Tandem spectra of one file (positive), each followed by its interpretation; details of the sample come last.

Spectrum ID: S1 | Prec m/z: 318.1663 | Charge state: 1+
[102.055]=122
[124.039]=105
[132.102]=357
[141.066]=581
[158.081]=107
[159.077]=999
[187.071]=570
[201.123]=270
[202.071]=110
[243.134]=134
Likely formula C13H23N3O6 ([M+H]+, ion C13H24N3O6+). Retention time: 0.7 min.
Fragment ions: 102.055 C4H8NO2+ | 124.039 C6H6NO2+ (loss of C7H18N2O4) | 132.102 C6H14NO2+ (loss of C7H10N2O4) | 141.066 C6H9N2O2+ (loss of C7H15NO4) | 158.081 C7H12NO3+ (loss of C6H12N2O3) | 159.077 C6H11N2O3+ (loss of C7H13NO3) | 187.071 C7H11N2O4+ (loss of C6H13NO2) | 201.123 C9H17N2O3+ (loss of C4H7NO3) | 202.071 C8H12NO5+ (loss of C5H12N2O) | 243.134 C11H19N2O4+ (loss of C2H5NO2)

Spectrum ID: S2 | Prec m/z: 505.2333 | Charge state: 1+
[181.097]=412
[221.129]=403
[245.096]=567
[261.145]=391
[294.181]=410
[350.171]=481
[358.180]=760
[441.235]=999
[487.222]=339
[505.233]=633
Likely formula C21H36N4O8S ([M+H]+, ion C21H37N4O8S+). Retention time: 0.7 min.
Fragment ions: 181.097 C9H13N2O2+ | 221.129 C12H17N2O2+ | 261.145 C11H21N2O5+ | 294.181 C15H24N3O3+ | 350.171 C17H24N3O5+ (loss of C4H13NO3S) | 358.180 C16H28N3O4S+ (loss of C5H9NO4) | 441.235 C20H33N4O7+ (loss of CH4OS) | 487.222 C21H35N4O7S+ (loss of H2O) | 505.233 C21H37N4O8S+ precursor

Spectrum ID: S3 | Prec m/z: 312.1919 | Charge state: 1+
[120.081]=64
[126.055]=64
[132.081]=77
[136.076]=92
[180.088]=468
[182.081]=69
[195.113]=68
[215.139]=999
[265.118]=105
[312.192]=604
Likely formula C15H25N3O4 ([M+H]+, ion C15H26N3O4+). Class: Polypeptides. Retention time: 0.6 min.
Fragment ions: 126.055 C6H8NO2+ (loss of C9H18N2O2) | 132.081 C9H10N+ (loss of C6H16N2O4) | 136.076 C8H10NO+ (loss of C7H16N2O3) | 182.081 C9H12NO3+ (loss of C6H14N2O) | 195.113 C10H15N2O2+ (loss of C5H11NO2) | 215.139 C10H19N2O3+ (loss of C5H7NO) | 312.192 C15H26N3O4+ precursor
Possible structures for C15H25N3O4 [M+H]+ (probability): Pro-Pro-Val, CC(C)C(NC(=O)C1CCCN1C(=O)C1CCCN1)C(=O)O: 0.47 | not listed: 0.53

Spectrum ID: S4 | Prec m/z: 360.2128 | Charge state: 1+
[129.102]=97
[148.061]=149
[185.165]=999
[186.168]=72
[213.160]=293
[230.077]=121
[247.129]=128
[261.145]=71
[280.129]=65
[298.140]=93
Likely formula C16H29N3O6 ([M+H]+, ion C16H30N3O6+). Retention time: 0.7 min.
Fragment ions: 148.061 C5H10NO4+ | 185.165 C10H21N2O+ (loss of C6H9NO5) | 213.160 C11H21N2O2+ (loss of C5H9NO4) | 230.077 C8H12N3O5+ (loss of C8H18O) | 247.129 C10H19N2O5+ (loss of C6H11NO) | 261.145 C11H21N2O5+ (loss of C5H9NO) | 280.129 C13H18N3O4+ (loss of C3H12O2) | 298.140 C13H20N3O5+ (loss of C3H10O)
Possible structures for C16H29N3O6 [M+H]+ (probability): Leu-Val-Glu, CC(C)CC(N)C(=O)NC(C(=O)NC(CCC(=O)O)C(=O)O)C(C)C: 0.07 | Ile-Val-Glu, CCC(C)C(N)C(=O)NC(C(=O)NC(CCC(=O)O)C(=O)O)C(C)C: 0.05 | not listed: 0.88

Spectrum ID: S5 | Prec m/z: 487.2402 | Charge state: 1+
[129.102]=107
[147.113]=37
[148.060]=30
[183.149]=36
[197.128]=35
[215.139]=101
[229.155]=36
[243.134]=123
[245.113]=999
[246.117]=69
Ion formula C21H35N4O9+; adduct and structure open. Retention time: 0.7 min.
Fragment ions: 215.139 C10H19N2O3+ | 243.134 C11H19N2O4+ | 245.113 C10H17N2O5+

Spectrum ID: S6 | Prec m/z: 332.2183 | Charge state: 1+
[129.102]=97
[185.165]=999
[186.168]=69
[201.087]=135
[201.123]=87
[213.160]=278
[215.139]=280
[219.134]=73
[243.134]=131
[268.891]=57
Likely formula C15H29N3O5 ([M+H]+, ion C15H30N3O5+). Retention time: 0.7 min.
Fragment ions: 185.165 C10H21N2O+ (loss of C5H9NO4) | 201.087 C8H13N2O4+ (loss of C7H17NO) | 201.123 C9H17N2O3+ (loss of C6H13NO2) | 213.160 C11H21N2O2+ (loss of C4H9NO3) | 215.139 C10H19N2O3+ (loss of C5H11NO2) | 219.134 C9H19N2O4+ (loss of C6H11NO) | 243.134 C11H19N2O4+ (loss of C4H11NO)

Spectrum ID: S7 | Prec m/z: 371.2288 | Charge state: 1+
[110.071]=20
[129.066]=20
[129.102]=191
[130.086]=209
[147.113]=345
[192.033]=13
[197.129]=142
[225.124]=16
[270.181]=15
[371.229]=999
Likely formula C17H30N4O5 ([M+H]+, ion C17H31N4O5+). Retention time: 0.6 min.
Fragment ions: 110.071 C5H8N3+ | 129.066 C5H9N2O2+ | 130.086 C6H12NO2+ | 147.113 C6H15N2O2+ | 197.129 C10H17N2O2+ (loss of C7H14N2O3) | 225.124 C11H17N2O3+ (loss of C6H14N2O2) | 270.181 C13H24N3O3+ (loss of C4H7NO2) | 371.229 C17H31N4O5+ precursor
Possible structures for C17H30N4O5 [M+H]+ (probability): Pyroglutamylisoleucyllysine, CCC(C)C(NC(=O)C1CCC(=O)N1)C(=O)NC(CCCCN)C(=O)O: 0.24 | PyroGlu-Leu-Lys, CC(C)CC(NC(=O)C1CCC(=O)N1)C(=O)NC(CCCCN)C(=O)O: 0.18 | not listed: 0.58

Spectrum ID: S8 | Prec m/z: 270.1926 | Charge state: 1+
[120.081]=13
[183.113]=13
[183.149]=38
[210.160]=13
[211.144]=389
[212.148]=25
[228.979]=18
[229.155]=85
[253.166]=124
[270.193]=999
Likely formula C12H23N5O2 ([M+H]+, ion C12H24N5O2+). Retention time: 0.7 min.
Fragment ions: 183.149 C10H19N2O+ (loss of C2H5N3O) | 211.144 C11H19N2O2+ (loss of CH5N3) | 253.166 C12H21N4O2+ (loss of NH3) | 270.193 C12H24N5O2+ precursor
Possible structures for C12H23N5O2 [M+H]+ (probability): cyclo(L-Leu-Arg), CC(C)CC1NC(=O)C(CCCNC(=N)N)NC1=O: 0.42 | CCC(C)C1NC(=O)C(CCCNC(=N)N)NC1=O (in silico): 0.04 | not listed: 0.54

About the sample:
Sample origin: Mycobacterium sp. YR708
Mass spectrometer: Q Exactive
Preparation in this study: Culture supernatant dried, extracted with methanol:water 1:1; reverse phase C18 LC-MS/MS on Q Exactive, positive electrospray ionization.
Run details: material: culture supernatant; extract: methanol-water (1:1); method: C18 reverse phase, positive mode, Q Exactive; medium: R2A; strain: Mycobacterium sp. YR708
Dataset: Populus trees 153 microbial isolates
Repository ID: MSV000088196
